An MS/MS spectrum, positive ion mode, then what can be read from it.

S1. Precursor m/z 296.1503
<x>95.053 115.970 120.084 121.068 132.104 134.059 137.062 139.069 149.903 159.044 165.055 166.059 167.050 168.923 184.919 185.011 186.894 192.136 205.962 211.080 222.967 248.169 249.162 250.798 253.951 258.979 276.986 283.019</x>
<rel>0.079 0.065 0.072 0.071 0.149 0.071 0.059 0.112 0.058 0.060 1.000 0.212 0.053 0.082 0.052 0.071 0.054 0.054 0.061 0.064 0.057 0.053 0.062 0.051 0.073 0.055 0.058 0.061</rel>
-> Ion C15H22NO5+, likely [M+H]+ of C15H21NO5; structure open. (p = 0.90). Retention 8.2 min.
Fragment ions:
- 167.050: C12H7O+ (C3H15NO4 lost)
- 165.055: C9H9O3+ (C6H13NO2 lost)
- 159.044: C10H7O2+ (C5H15NO3 lost)
- 134.059: C8H8NO+ (C7H14O4 lost)
- 132.104: C6H14NO2+ (C9H8O3 lost)

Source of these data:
Source given for the study: Colostethus panamansis
MS platform: maXis
Study design: Bacterial isolates cultured from the skin of Panamanian rocket frogs were extracted and profiled by LC-MS/MS to map metabolites onto a 3D frog model. Isolates come from dorsal and ventral body regions of four frogs. Controls include an R2A medium blank and pure compounds.
This injection: medium: R2A broth; setting: ventral skin; extract: ethyl acetate
Data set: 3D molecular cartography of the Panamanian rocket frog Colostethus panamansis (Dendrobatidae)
Tags: Colostethus panamansis, 3D molecular cartography, skin-associated bacteria
